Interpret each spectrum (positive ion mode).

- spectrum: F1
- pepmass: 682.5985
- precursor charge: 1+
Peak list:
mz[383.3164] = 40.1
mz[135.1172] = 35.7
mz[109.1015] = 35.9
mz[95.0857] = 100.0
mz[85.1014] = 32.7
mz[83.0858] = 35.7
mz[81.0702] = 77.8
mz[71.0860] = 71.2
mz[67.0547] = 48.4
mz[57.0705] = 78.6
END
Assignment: Likely formula C41H76O6 ([M+NH4]+, ion C41H80NO6+). Estimated probability 0.97. RT = 6.0 min.
Fragment ions: 57.0705 = C4H9+; 67.0547 = C5H7+; 71.0860 = C5H11+; 81.0702 = C6H9+; 83.0858 = C6H11+; 85.1014 = C6H13+; 95.0857 = C7H11+; 109.1015 = C8H13+; 135.1172 = C10H15+; 383.3164 = C23H43O4+

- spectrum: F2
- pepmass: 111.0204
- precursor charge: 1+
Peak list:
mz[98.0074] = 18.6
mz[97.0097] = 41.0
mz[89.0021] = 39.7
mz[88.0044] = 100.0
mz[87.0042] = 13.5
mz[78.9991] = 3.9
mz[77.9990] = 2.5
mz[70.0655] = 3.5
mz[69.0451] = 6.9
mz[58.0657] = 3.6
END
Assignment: Not annotated. RT = 6.1 min

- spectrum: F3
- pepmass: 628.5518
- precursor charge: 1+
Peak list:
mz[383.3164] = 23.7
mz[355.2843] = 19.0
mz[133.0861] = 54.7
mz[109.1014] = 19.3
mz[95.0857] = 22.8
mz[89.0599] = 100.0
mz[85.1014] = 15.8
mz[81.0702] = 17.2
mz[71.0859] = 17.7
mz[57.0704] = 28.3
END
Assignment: Likely formula C37H70O6 ([M+NH4]+, ion C37H74NO6+). Estimated probability 0.95. RT = 6.3 min.
Fragment ions: 57.0704 = C4H9+; 71.0859 = C5H11+; 81.0702 = C6H9+; 85.1014 = C6H13+; 95.0857 = C7H11+; 109.1014 = C8H13+; 355.2843 = C21H39O4+; 383.3164 = C23H43O4+

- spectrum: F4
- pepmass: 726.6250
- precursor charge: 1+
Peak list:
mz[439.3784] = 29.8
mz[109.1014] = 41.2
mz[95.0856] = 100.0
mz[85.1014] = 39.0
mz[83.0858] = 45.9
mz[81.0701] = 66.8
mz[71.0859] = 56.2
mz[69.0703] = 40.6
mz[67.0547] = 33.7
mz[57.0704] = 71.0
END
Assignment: Tentative composition C43H84NO7+. Another ion of the same compound would help confirm this. Estimated probability 0.66. RT = 6.8 min.
Fragment ions: 57.0704 = C4H9+; 67.0547 = C5H7+; 69.0703 = C5H9+; 71.0859 = C5H11+; 81.0701 = C6H9+; 83.0858 = C6H11+; 85.1014 = C6H13+; 95.0856 = C7H11+; 109.1014 = C8H13+; 439.3784 = C27H51O4+

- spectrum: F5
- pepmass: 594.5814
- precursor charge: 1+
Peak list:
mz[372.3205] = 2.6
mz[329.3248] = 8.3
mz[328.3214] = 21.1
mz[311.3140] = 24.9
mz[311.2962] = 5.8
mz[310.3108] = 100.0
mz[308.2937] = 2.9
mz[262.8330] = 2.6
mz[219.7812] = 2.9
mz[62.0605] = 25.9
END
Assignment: Likely formula C38H75NO3 ([M+H]+, ion C38H76NO3+). Estimated probability 0.95. RT = 6.9 min.
Fragment ions: 62.0605 = C2H8NO+; 310.3108 = C20H40NO+; 328.3214 = C20H42NO2+
Possible structures for C38H75NO3 [M+H]+ (probability): 2-(octadecanoylamino)ethyl octadecanoate, CCCCCCCCCCCCCCCCCC(=O)NCCOC(=O)CCCCCCCCCCCCCCCCC (0.18); N-(2-hydroxyethyl)-N-octadecanoyloctadecanamide, CCCCCCCCCCCCCCCCCC(=O)N(CCO)C(=O)CCCCCCCCCCCCCCCCC (0.03); other (0.79)

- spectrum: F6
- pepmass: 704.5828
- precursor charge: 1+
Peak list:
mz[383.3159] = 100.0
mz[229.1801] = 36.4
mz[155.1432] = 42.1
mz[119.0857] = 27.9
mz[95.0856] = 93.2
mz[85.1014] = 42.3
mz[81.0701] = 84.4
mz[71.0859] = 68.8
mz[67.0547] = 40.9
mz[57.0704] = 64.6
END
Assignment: Likely formula C43H74O6 ([M+NH4]+, ion C43H78NO6+). Estimated probability 0.99. RT = 7.1 min.
Fragment ions: 57.0704 = C4H9+; 67.0547 = C5H7+; 71.0859 = C5H11+; 81.0701 = C6H9+; 85.1014 = C6H13+; 95.0856 = C7H11+; 119.0857 = C9H11+; 155.1432 = C10H19O+; 229.1801 = C13H25O3+; 383.3159 = C23H43O4+

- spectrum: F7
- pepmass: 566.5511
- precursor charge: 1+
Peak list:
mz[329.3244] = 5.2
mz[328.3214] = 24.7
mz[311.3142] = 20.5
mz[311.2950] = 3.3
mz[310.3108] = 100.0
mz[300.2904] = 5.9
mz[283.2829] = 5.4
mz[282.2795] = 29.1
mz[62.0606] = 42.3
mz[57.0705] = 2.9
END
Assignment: Likely formula C36H71NO3 ([M+H]+, ion C36H72NO3+). Estimated probability 0.92. RT = 7.3 min.
Fragment ions: 62.0606 = C2H8NO+; 282.2795 = C18H36NO+; 300.2904 = C18H38NO2+; 310.3108 = C20H40NO+; 328.3214 = C20H42NO2+
Possible structures for C36H71NO3 [M+H]+ (probability): N-hexadecanoyl-N-(2-hydroxyethyl)octadecanamide, CCCCCCCCCCCCCCCCCC(=O)N(CCO)C(=O)CCCCCCCCCCCCCCC (0.06); CCCCCCCCCCCCCCCCCC(=O)NCCOC(=O)CCCCCCCCCCCCCCC (in silico) (0.03); CCCCCCCCCCCCCCCCCC(=O)OCCNC(=O)CCCCCCCCCCCCCCC (in silico) (0.03); other (0.88)

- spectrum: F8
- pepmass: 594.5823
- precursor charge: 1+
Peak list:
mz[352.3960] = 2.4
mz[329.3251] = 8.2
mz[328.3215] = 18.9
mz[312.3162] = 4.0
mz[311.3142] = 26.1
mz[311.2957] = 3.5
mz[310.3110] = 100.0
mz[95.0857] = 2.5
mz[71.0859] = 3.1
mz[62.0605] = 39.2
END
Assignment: Likely formula C38H75NO3 ([M+H]+, ion C38H76NO3+). Class: Fatty Acyls. Estimated probability 0.91. RT = 7.3 min.
Fragment ions: 62.0605 = C2H8NO+; 310.3110 = C20H40NO+; 328.3215 = C20H42NO2+
Possible structures for C38H75NO3 [M+H]+ (probability): 2-(octadecanoylamino)ethyl octadecanoate, CCCCCCCCCCCCCCCCCC(=O)NCCOC(=O)CCCCCCCCCCCCCCCCC (0.19); N-(2-hydroxyethyl)-N-octadecanoyloctadecanamide, CCCCCCCCCCCCCCCCCC(=O)N(CCO)C(=O)CCCCCCCCCCCCCCCCC (0.12); other (0.69)

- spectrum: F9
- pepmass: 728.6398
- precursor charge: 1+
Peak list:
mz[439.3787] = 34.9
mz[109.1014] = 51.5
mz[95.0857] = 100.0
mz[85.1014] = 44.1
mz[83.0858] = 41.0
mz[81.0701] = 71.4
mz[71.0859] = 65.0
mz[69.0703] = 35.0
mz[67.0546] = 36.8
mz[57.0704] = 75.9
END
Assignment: The ion is best explained as C43H86NO7+. RT = 7.4 min.
Fragment ions: 57.0704 = C4H9+; 67.0546 = C5H7+; 69.0703 = C5H9+; 71.0859 = C5H11+; 81.0701 = C6H9+; 83.0858 = C6H11+; 85.1014 = C6H13+; 95.0857 = C7H11+; 109.1014 = C8H13+; 439.3787 = C27H51O4+

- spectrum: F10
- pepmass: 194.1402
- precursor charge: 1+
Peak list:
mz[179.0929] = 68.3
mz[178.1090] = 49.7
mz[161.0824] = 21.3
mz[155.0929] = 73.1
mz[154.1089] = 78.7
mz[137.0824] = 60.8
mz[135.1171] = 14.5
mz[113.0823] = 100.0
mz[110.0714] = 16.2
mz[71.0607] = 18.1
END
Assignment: The ion is C9H16N5+. Another ion of the same compound would help confirm this. Estimated probability 0.97. RT = 7.6 min.
Fragment ions: 71.0607 = C3H7N2+; 110.0714 = C5H8N3+ loss of C4H8N2; 113.0823 = C4H9N4+ loss of C5H7N; 137.0824 = C6H9N4+ loss of C3H7N; 154.1089 = C6H12N5+ loss of C3H4; 178.1090 = C8H12N5+ loss of CH4

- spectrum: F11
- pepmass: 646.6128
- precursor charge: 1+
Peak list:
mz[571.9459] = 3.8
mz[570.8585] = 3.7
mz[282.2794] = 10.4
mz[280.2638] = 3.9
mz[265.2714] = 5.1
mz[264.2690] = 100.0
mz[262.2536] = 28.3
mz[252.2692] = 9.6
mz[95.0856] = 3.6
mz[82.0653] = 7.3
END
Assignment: [M+H]+ of Cer 18:1;O2/24:2, C42H79NO3 (rule-based lipid annotation). RT = 7.8 min.
Fragment ions: 82.0653 = C5H8N+; 252.2692 = C17H34N+; 262.2536 = C18H32N+; 264.2690 = C18H34N+; 282.2794 = C18H36NO+

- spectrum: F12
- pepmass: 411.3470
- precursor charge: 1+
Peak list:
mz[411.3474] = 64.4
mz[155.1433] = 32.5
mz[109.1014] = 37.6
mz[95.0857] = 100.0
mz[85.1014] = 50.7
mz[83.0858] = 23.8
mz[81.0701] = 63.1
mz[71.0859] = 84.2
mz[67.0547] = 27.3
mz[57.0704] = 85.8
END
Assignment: The ion is C25H47O4+. Estimated probability 1.00. RT = 7.9 min.
Fragment ions: 57.0704 = C4H9+; 67.0547 = C5H7+; 71.0859 = C5H11+; 81.0701 = C6H9+; 83.0858 = C6H11+; 85.1014 = C6H13+; 95.0857 = C7H11+; 109.1014 = C8H13+; 155.1433 = C10H19O+; 411.3474 = C25H47O4+ (precursor)

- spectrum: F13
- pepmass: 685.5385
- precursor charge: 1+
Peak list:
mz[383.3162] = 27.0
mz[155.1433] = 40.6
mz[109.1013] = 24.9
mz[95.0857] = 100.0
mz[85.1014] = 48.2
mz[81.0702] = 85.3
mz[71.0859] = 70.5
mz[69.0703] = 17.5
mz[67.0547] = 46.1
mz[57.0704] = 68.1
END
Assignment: Likely formula C41H74O6 ([M+Na]+, ion C41H74NaO6+). Estimated probability 0.94. RT = 8.1 min.
Fragment ions: 57.0704 = C4H9+; 67.0547 = C5H7+; 69.0703 = C5H9+; 71.0859 = C5H11+; 81.0702 = C6H9+; 85.1014 = C6H13+; 95.0857 = C7H11+; 109.1013 = C8H13+; 155.1433 = C10H19O+; 383.3162 = C23H43O4+

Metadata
Acquired on: Q Exactive
Run type: blank
Method: C18 positive mode DDA Q Exactive
Title: Maternal Infant Mouse Antibiotics
Accession: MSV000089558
